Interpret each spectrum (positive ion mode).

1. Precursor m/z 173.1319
• 57.0703, 69
• 59.0495, 104
• 67.0546, 243 C5H7+
• 79.0542, 100
• 81.0701, 201 C6H9+ (loss of C7H8)
• 91.0542, 236 C7H7+ (loss of C6H10)
• 93.0699, 199 C7H9+ (loss of C6H8)
• 105.0698, 328 C8H9+ (loss of C5H8)
• 107.0862, 60
• 117.0699, 532 C9H9+ (loss of C4H8)
• 119.0856, 301 C9H11+ (loss of C4H6)
• 122.0191, 250
• 129.0700, 85
• 131.0855, 2690 C10H11+ (loss of C3H6)
• 132.0891, 71
• 133.1012, 69
• 143.0854, 253 C11H11+ (loss of C2H6)
• 144.0933, 232
• 145.1011, 1677 C11H13+ (loss of C2H4)
• 146.1043, 68
• 150.0140, 378
• 157.1004, 62
• 158.1089, 1305 C12H14+•
• 173.1325, 10000 C13H17+ precursor
Result: The ion is C13H17+. tR 4.7 min.
Possible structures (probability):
- 0.05 4,6,7-trimethyl-1,2,3,4-tetrahydronaphthalen-1-ol, Cc1cc2c(cc1C)C(O)CCC2C as [M+H-H2O]+
- 0.04 2,2,4,7-tetramethyl-1,3-dihydroinden-1-ol, Cc1ccc(C)c2c1CC(C)(C)C2O as [M+H-H2O]+
- 0.03 1,1,6-Trimethyl-1,2-dihydronaphthalene, Cc1ccc2c(c1)C=CCC2(C)C as [M+H]+
- 0.88 something else

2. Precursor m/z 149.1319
• 55.0546, 111
• 67.0545, 468 C5H7+ (loss of C6H10)
• 69.0701, 807 C5H9+ (loss of C6H8)
• 79.0544, 938 C6H7+ (loss of C5H10)
• 81.0700, 2185 C6H9+ (loss of C5H8)
• 83.0855, 178
• 91.0541, 418 C7H7+ (loss of C4H10)
• 93.0699, 4448 C7H9+ (loss of C4H8)
• 95.0855, 375 C7H11+ (loss of C4H6)
• 105.0695, 394 C8H9+ (loss of C3H8)
• 106.0732, 353
• 107.0855, 4468 C8H11+ (loss of C3H6)
• 108.0885, 127
• 119.0855, 89
• 120.0889, 430
• 121.0282, 481
• 121.1010, 2028 C9H13+ (loss of C2H4)
• 149.1325, 10000 C11H17+ precursor
Result: The ion is C11H17+. tR 4.7 min.

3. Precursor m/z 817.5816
• 81.0701, 645 C6H9+
• 95.0855, 381
• 105.0697, 773 C8H9+
• 109.1013, 386
• 119.0858, 379
• 131.0854, 343
• 133.1010, 637 C10H13+
• 135.1167, 495 C10H15+
• 145.1012, 738 C11H13+
• 147.1170, 820 C11H15+
• 149.1323, 385
• 159.1169, 2238 C12H15+
• 161.1326, 981 C12H17+
• 173.1328, 922 C13H17+
• 175.1482, 415 C13H19+
• 185.1330, 356
• 199.1471, 609
• 207.1382, 330
• 213.1638, 459 C16H21+
• 223.1485, 311
• 241.1963, 330
• 319.2416, 574 C24H31+
• 337.2520, 1777 C24H33O+
• 355.2632, 10000 C24H35O2+
• 356.2663, 1031
• 373.2736, 5527 C24H37O3+
• 374.2767, 652
• 391.2843, 1515 C24H39O4+
Result: The ion is C48H81O10+. Likely class: Steroids and steroid derivatives. tR 4.7 min.
Possible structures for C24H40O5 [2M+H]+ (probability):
- 0.30 Muricholic acid, CC(CCC(=O)O)C1CCC2C3C(O)C(O)C4CC(O)CCC4(C)C3CCC12C
- 0.70 something else

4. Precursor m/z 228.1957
• 67.0545, 1832 C5H7+
• 83.0855, 2505 C6H11+
• 95.0856, 10000 C7H11+
• 97.1010, 2425 C7H13+
• 107.9731, 1779
• 109.1014, 3072 C8H13+
• 175.1483, 6987 C13H19+ (loss of 2 H2O + NH3)
• 183.7876, 1629
• 218.1229, 1708
Result: The ion is C13H26NO2+. tR 4.8 min.

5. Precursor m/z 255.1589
• 57.0703, 974 C4H9+
• 95.0855, 480 C7H11+
• 109.1012, 1763 C8H13+
• 111.0804, 205
• 123.1170, 215
• 125.0962, 450 C8H13O+
• 135.0805, 489 C9H11O+
• 137.0961, 856 C9H13O+
• 139.0753, 1162 C8H11O2+
• 149.1326, 1284 C11H17+
• 151.1122, 219
• 151.1482, 1215 C11H19+
• 153.0911, 203
• 167.1431, 837 C11H19O+ (loss of C3H4O3)
• 175.1484, 305
• 176.9385, 209
• 191.1427, 450 C13H19O+ (loss of CH2O2 + H2O)
• 193.1589, 440 C13H21O+ (loss of CH2O3)
• 195.1380, 10000 C12H19O2+ (loss of C2H4O2)
• 196.1413, 681
• 199.0965, 208
• 232.9292, 389
• 250.9391, 254
• 255.1587, 928 C14H23O4+ precursor
Result: The ion is C14H23O4+. tR 4.8 min.

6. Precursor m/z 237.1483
• 57.0705, 1167 C4H9+
• 83.0492, 652 C5H7O+
• 107.0859, 252
• 109.0648, 1350 C7H9O+
• 131.0857, 209
• 135.0801, 388
• 137.0960, 316
• 145.1015, 230
• 163.0752, 324
• 163.1480, 220
• 173.1329, 733 C13H17+ (loss of CH2O2 + H2O)
• 191.1430, 10000 C13H19O+ (loss of CH2O2)
• 192.1464, 262
• 193.1587, 1761 C13H21O+ (loss of CO2)
• 201.1273, 1084 C14H17O+ (loss of 2 H2O)
• 219.1379, 2659 C14H19O2+ (loss of H2O)
• 237.1477, 2700 C14H21O3+ precursor
Result: Likely formula C14H20O3 ([M+H]+, ion C14H21O3+). tR 4.8 min.

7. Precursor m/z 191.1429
• 57.0703, 4365 C4H9+
• 63.0098, 344
• 107.0860, 679 C8H11+ (loss of C5H8O)
• 121.1012, 1053 C9H13+ (loss of C4H6O)
• 131.0853, 540 C10H11+ (loss of C3H8O)
• 133.1013, 881 C10H13+ (loss of C3H6O)
• 135.0804, 2400 C9H11O+ (loss of C4H8)
• 139.9823, 463
• 145.1012, 493 C11H13+ (loss of C2H6O)
• 158.1096, 627 C12H14+•
• 163.1483, 692 C12H19+ (loss of CO)
• 167.2181, 415
• 173.1324, 2690 C13H17+ (loss of H2O)
• 191.1429, 10000 C13H19O+ precursor
Result: The ion is C13H19O+. tR 4.8 min.

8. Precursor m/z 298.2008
• 86.0491, 314
• 109.1011, 1476 C8H13+
• 119.0856, 570 C9H11+
• 136.1119, 2361 C9H14N+
• 137.0959, 416 C9H13O+
• 154.1235, 487 C9H16NO+
• 164.1069, 660 C10H14NO+
• 165.0913, 2103 C10H13O2+
• 178.1225, 388
• 182.1178, 2832 C10H16NO2+
• 183.1017, 414 C10H15O3+
• 214.9273, 380
• 224.1280, 1708 C12H18NO3+ (loss of C4H10O)
• 227.1993, 373
• 238.1795, 3743 C14H24NO2+ (loss of C2H4O2)
• 256.1904, 10000 C14H26NO3+ (loss of C2H2O)
• 298.2004, 2607 C16H28NO4+ precursor
Result: Best ion formula, uncertain: C16H28NO4+. tR 4.8 min.

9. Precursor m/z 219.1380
• 57.0704, 2559 C4H9+
• 58.9293, 493
• 79.9202, 518
• 83.0493, 2272 C5H7O+
• 84.9594, 850
• 109.0646, 4402 C7H9O+
• 135.0801, 1412 C9H11O+ (loss of C5H8O)
• 163.0754, 2773 C10H11O2+ (loss of C4H8)
• 172.9522, 744
• 173.1320, 2388 C13H17+ (loss of CH2O2)
• 174.1978, 564
• 190.9636, 698
• 191.1427, 3840 C13H19O+ (loss of CO)
• 201.1275, 2600 C14H17O+ (loss of H2O)
• 219.1381, 10000 C14H19O2+ precursor
Result: The ion is C14H19O2+. tR 4.9 min.

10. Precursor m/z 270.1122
• 82.0177, 390
• 105.0335, 10000 C7H5O+
• 188.8806, 443
• 206.9270, 568
• 224.9401, 1637
• 255.0816, 445
• 270.1128, 5894 C16H16NO3+ precursor
Result: The ion is C16H16NO3+. tR 4.9 min.

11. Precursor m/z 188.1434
• 74.1053, 525
• 88.0216, 4185
• 91.0545, 886 C7H7+ (loss of C6H11N)
• 105.0698, 7847 C8H9+ (loss of C5H9N)
• 106.0780, 794 C8H10+•
• 143.0853, 633 C11H11+ (loss of C2H7N)
• 171.1198, 737
• 188.1431, 10000 C13H18N+ precursor
Result: The ion is C13H18N+. Likely class: Benzene and substituted derivatives. tR 5.2 min.

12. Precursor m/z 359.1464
• 88.9979, 426
• 91.0542, 2378 C7H7+
• 129.0698, 1788 C10H9+
• 138.0945, 454
• 157.1007, 2188 C12H13+
• 206.9272, 550
• 260.0479, 558
• 280.6984, 450
• 299.1259, 2136 C16H20NaO4+ (loss of C2H4O2)
• 359.1467, 10000 C18H24NaO6+ precursor
Result: Likely formula C18H24O6 ([M+Na]+, ion C18H24NaO6+). tR 5.4 min.
Possible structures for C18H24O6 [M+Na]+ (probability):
- 0.07 CC(=O)OCC(CCc1ccccc1)(COC(C)=O)COC(C)=O (in silico)
- 0.05 [(3R,4S,6R)-4,6-diacetyloxy-6-phenylhexan-3-yl] acetate, CCC(OC(C)=O)C(CC(OC(C)=O)c1ccccc1)OC(C)=O
- 0.04 CC(=O)OC(C)c1cc(C(C)OC(C)=O)cc(C(C)OC(C)=O)c1
- 0.84 something else

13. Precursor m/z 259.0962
• 56.9682, 170
• 57.9057, 144
• 63.0681, 155
• 132.8318, 163
• 213.0540, 335 C13H9O3+ (loss of C2H6O)
• 227.0699, 1024 C14H11O3+ (loss of CH4O)
• 229.0492, 1481 C13H9O4+ (loss of C2H6)
• 244.0731, 248 C14H12O4+•
• 259.0960, 10000 C15H15O4+ precursor
Result: The ion is C15H15O4+. tR 5.5 min.

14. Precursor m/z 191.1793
• 57.0704, 466 C4H9+
• 69.0702, 722 C5H9+
• 83.0856, 1147 C6H11+
• 93.0695, 560 C7H9+ (loss of C7H14)
• 107.0856, 2201 C8H11+ (loss of C6H12)
• 109.1011, 629 C8H13+ (loss of C6H10)
• 119.0855, 648 C9H11+ (loss of C5H12)
• 121.1013, 3540 C9H13+ (loss of C5H10)
• 133.0649, 850
• 135.1168, 10000 C10H15+ (loss of C4H8)
• 149.1326, 603 C11H17+ (loss of C3H6)
• 191.1787, 4128 C14H23+ precursor
Result: The ion is C14H23+. tR 5.5 min.

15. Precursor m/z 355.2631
• 67.0542, 446 C5H7+
• 78.9397, 587
• 80.0608, 410
• 101.9912, 522
• 107.0857, 792 C8H11+
• 119.0856, 838 C9H11+
• 147.1173, 457 C11H15+
• 149.1323, 709 C11H17+
• 159.1170, 2625 C12H15+
• 161.1329, 693 C12H17+
• 176.8757, 403
• 187.1484, 592 C14H19+
• 199.1488, 558 C15H19+
• 210.0025, 470
• 227.1450, 605
• 244.0359, 510
• 319.2423, 1774 C24H31+ (loss of 2 H2O)
• 337.2518, 5679 C24H33O+ (loss of H2O)
• 338.2547, 517
• 340.2856, 543
• 355.2626, 10000 C24H35O2+ precursor
Result: The ion is C24H35O2+. Likely class: Steroids and steroid derivatives. tR 5.5 min.

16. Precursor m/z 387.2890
• 81.0700, 2340 C6H9+
• 93.0700, 1221 C7H9+
• 95.0855, 1954 C7H11+
• 105.0699, 3147 C8H9+
• 107.0854, 1826 C8H11+
• 109.1012, 1465 C8H13+
• 115.0753, 2969 C6H11O2+
• 119.0856, 1746 C9H11+
• 121.1012, 1920 C9H13+
• 131.0854, 1248 C10H11+
• 133.1012, 3008 C10H13+
• 135.1168, 2209 C10H15+
• 145.1012, 2529 C11H13+
• 147.1168, 3342 C11H15+
• 149.1325, 1521 C11H17+
• 159.1168, 6577 C12H15+
• 161.1324, 4180 C12H17+
• 173.1325, 2817 C13H17+
• 175.1481, 1571 C13H19+
• 177.1274, 2042 C12H17O+
• 199.1480, 2184 C15H19+
• 213.1637, 1781 C16H21+
• 319.2418, 1865 C24H31+ (loss of CH8O3)
• 337.2523, 4578 C24H33O+ (loss of CH6O2)
• 355.2632, 2966 C24H35O2+ (loss of CH4O)
• 369.2787, 10000 C25H37O2+ (loss of H2O)
• 370.2820, 1447
• 387.2896, 6064 C25H39O3+ precursor
Result: The ion is C25H39O3+. Likely class: Steroids and steroid derivatives. tR 5.6 min.

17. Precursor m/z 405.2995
• 81.0699, 1549 C6H9+
• 95.0855, 1172 C7H11+
• 105.0699, 2815 C8H9+
• 107.0853, 986 C8H11+
• 109.1013, 947 C8H13+
• 115.0752, 1639 C6H11O2+
• 119.0855, 1152 C9H11+
• 121.1013, 996 C9H13+
• 131.0855, 1017 C10H11+
• 133.1011, 2927 C10H13+
• 135.1169, 1349 C10H15+
• 145.1010, 1901 C11H13+
• 147.1168, 1780 C11H15+
• 149.1324, 817 C11H17+
• 159.1169, 5903 C12H15+
• 161.1324, 2803 C12H17+
• 173.1326, 1759 C13H17+
• 177.1275, 986 C12H17O+
• 187.1478, 804 C14H19+
• 199.1479, 1957 C15H19+
• 207.1382, 766 C13H19O2+
• 213.1637, 1642 C16H21+
• 319.2411, 1241 C24H31+ (loss of CH10O4)
• 337.2520, 2969 C24H33O+ (loss of CH8O3)
• 355.2628, 1996 C24H35O2+ (loss of CH6O2)
• 369.2789, 10000 C25H37O2+ (loss of 2 H2O)
• 370.2829, 895
• 387.2896, 5381 C25H39O3+ (loss of H2O)
Result: The ion is C25H41O4+. Likely class: Steroids and steroid derivatives. tR 5.6 min.

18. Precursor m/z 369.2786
• 55.0547, 617 C4H7+
• 81.0701, 1833 C6H9+
• 93.0697, 934 C7H9+
• 95.0854, 1676 C7H11+
• 105.0698, 1653 C8H9+
• 107.0854, 680 C8H11+
• 109.1010, 685 C8H13+
• 115.0754, 2045 C6H11O2+
• 119.0858, 1427 C9H11+
• 121.1010, 798 C9H13+
• 131.0855, 670 C10H11+
• 133.1014, 1460 C10H13+
• 135.1167, 748 C10H15+
• 145.1010, 1501 C11H13+
• 147.1170, 1779 C11H15+
• 149.1325, 395 C11H17+
• 157.1009, 751 C12H13+
• 159.1168, 3511 C12H15+
• 161.1328, 2202 C12H17+
• 173.1323, 1589 C13H17+
• 175.1486, 941 C13H19+
• 185.1323, 985 C14H17+
• 199.1479, 1455 C15H19+
• 213.1641, 1478 C16H21+
• 241.1949, 797 C18H25+
• 319.2415, 829 C24H31+ (loss of CH6O2)
• 337.2531, 1237 C24H33O+ (loss of CH4O)
• 369.2789, 10000 C25H37O2+ precursor
Result: The ion is C25H37O2+. Likely class: Steroids and steroid derivatives. tR 5.6 min.

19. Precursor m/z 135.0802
• 79.0546, 389
• 91.0540, 1357 C7H7+ (loss of C2H4O)
• 93.0699, 659 C7H9+ (loss of C2H2O)
• 105.0700, 572 C8H9+ (loss of CH2O)
• 107.0491, 1847 C7H7O+ (loss of C2H4)
• 107.0855, 10000 C8H11+ (loss of CO)
• 119.0855, 511
• 135.0807, 925 C9H11O+ precursor
Result: The ion is C9H11O+. Likely class: Benzene and substituted derivatives. tR 5.6 min.

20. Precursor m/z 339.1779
• 56.0044, 174
• 169.0109, 1006 C5H6NaO5+
• 207.1684, 243
• 209.0423, 457 C8H10NaO5+
• 227.0526, 7324 C8H12NaO6+
• 262.2203, 243
• 281.1364, 564 C13H22NaO5+ (loss of C3H6O)
• 339.1776, 10000 C16H28NaO6+ precursor
Result: Likely formula C16H28O6 ([M+Na]+, ion C16H28NaO6+). tR 5.6 min.

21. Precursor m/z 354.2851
• 59.0495, 1910 C3H7O+
• 87.0442, 1400 C4H7O2+
• 103.0753, 10000 C5H11O2+
• 119.0696, 340
Result: Likely formula C17H36O6 ([M+NH4]+, ion C17H40NO6+). Likely class: Organooxygen compounds. tR 5.7 min.
Possible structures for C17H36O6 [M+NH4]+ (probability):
- 0.42 CCCCOCCOCCOCOCCOCCOCCCC
- 0.58 something else

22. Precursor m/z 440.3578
• 57.0703, 822 C4H9+
• 59.0496, 10000 C3H7O+
• 67.0988, 307
• 115.1117, 2170 C7H15O+
• 117.0911, 756 C6H13O2+
• 173.1537, 2206 C10H21O2+
• 190.8281, 372
Result: Likely formula C22H46O7 ([M+NH4]+, ion C22H50NO7+). Likely class: Organooxygen compounds. tR 6.0 min.
Possible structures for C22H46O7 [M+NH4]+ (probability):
- 0.44 CCCCOCC(C)OCC(C)OCC(C)OCC(C)OCC(C)OCC(C)O
- 0.14 CCCCOC(C)COC(C)COC(C)COC(C)COC(C)COC(C)CO
- 0.05 CC(C)COC(C)COC(C)COC(C)COC(C)COC(C)COC(C)CO
- 0.37 something else

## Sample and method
Mass spectrometer: Q Exactive
Method: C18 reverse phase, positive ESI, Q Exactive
Run type: standard
Dataset: ONR Primary Bile acids
Keywords: GNPS, Metabolomics, Bile acids
